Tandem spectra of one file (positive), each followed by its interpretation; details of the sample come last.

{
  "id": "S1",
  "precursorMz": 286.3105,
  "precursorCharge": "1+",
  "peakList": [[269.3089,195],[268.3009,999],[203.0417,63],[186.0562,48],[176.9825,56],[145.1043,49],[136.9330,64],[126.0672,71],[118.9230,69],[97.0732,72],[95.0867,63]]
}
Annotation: Ion C18H40NO+, likely [M+H]+ of C18H39NO; structure open. Estimated probability 0.92. Observed at 7.2 min.

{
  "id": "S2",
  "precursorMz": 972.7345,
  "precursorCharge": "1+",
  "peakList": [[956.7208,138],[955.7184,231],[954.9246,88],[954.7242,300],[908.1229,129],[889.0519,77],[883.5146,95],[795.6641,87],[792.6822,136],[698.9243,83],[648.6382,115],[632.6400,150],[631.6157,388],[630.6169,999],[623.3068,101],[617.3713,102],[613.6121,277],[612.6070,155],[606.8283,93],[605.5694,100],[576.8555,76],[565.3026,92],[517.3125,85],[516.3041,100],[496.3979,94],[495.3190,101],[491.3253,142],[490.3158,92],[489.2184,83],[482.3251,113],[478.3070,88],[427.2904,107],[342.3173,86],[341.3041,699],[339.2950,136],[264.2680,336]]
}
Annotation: Assigned ions: 630.6169 C42H80NO2+, 341.3041 C21H41O3+. Ion C54H102NO13+, likely [M+H]+ of C54H101NO13; structure open. Likely class: Sphingolipids. Estimated probability 0.97. Observed at 7.2 min.

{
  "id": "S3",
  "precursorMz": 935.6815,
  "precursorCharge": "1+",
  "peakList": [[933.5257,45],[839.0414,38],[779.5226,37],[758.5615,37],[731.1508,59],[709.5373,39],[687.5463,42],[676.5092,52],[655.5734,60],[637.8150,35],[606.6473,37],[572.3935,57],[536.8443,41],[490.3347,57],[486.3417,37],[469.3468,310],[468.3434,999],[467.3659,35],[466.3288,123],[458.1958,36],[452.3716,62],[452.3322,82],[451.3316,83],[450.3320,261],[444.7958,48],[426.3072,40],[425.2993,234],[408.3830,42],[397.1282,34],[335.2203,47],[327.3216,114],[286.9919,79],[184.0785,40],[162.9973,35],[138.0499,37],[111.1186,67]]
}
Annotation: Main product ions: 468.3434 C23H51NO6P+, 452.3322 C33H42N+, 450.3320 C23H49NO5P+. The ion is C46H101N2O12P2+. Estimated probability 0.98. Observed at 7.5 min.

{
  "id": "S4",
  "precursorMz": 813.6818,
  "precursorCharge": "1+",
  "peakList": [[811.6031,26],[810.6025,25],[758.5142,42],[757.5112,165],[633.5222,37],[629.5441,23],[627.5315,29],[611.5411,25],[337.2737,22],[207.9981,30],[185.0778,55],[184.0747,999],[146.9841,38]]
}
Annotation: Ion C47H94N2O6P+, likely [M+H]+ of C47H93N2O6P; structure open. Estimated probability 0.93. Observed at 8.5 min.

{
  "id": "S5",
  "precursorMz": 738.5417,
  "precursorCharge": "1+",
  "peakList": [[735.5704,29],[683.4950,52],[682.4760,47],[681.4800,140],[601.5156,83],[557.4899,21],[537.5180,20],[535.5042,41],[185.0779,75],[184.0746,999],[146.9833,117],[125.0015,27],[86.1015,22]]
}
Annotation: Assigned ions: 682.4760 C38H69NO7P+, 601.5156 C39H69O4+, 184.0746 C12H10NO+, 146.9833 C4H4O4P+. Ion C42H77NO7P+, likely [M+H]+ of C42H76NO7P; structure open. Estimated probability 0.94. Observed at 9.5 min.

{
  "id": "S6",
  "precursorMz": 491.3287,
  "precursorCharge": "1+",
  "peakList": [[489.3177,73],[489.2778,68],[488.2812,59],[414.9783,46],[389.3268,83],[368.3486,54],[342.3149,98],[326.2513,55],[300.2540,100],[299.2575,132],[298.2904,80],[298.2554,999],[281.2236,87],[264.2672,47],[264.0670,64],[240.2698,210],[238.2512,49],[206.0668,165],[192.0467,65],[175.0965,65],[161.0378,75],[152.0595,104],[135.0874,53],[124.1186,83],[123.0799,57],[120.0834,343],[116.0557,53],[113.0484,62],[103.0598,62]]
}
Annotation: Peaks explained: 300.2540 C17H34NO3+, 298.2554 C18H36NS+, 240.2698 C16H34N+, 120.0834 C5H14NS+. Ion C28H47N2O3S+, likely [M+H]+ of C28H46N2O3S; structure open. Estimated probability 0.91. Observed at 9.5 min.
Candidates for C28H46N2O3S [M+H]+, with the chance of each: CCCCCCCCCCCCCCCC1NC(C(=O)NC(Cc2ccccc2)C(=O)O)CS1 (in silico) 0.19; other 0.81

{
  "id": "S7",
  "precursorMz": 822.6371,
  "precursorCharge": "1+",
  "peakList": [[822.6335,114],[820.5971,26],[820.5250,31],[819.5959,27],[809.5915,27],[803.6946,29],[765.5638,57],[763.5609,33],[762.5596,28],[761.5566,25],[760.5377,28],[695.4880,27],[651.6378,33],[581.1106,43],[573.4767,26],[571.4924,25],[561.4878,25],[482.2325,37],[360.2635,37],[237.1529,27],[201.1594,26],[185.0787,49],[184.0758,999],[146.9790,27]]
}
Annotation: Ion C48H89NO7P+, likely [M+H]+ of C48H88NO7P; structure open. Likely class: Glycerophospholipids. Estimated probability 1.00. Observed at 11.8 min.

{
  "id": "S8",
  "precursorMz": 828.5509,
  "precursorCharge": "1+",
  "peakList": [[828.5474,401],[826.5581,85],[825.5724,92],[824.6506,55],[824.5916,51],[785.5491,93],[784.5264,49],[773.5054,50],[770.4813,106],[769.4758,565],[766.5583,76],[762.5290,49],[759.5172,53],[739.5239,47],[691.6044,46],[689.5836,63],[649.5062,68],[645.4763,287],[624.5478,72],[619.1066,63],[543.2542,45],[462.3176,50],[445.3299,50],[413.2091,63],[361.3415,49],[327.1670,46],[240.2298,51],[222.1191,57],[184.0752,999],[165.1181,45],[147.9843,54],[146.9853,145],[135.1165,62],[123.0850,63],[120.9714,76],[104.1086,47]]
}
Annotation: The ion is C46H80NNaO8P+. Likely class: Glycerophospholipids. Another ion of the same compound would help confirm this. Estimated probability 0.91. Observed at 12.6 min.

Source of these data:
Source: Homo sapiens
Acquired on: maXis
This injection: material: sputum; extract: ethyl acetate and methanol; method: Bruker maXis Impact II, C18 reversed-phase LC-MS/MS; clinical group: cystic fibrosis
Project: Longitudinal CF Sputum Samples
Tags: Cystic Fibrosis
Repository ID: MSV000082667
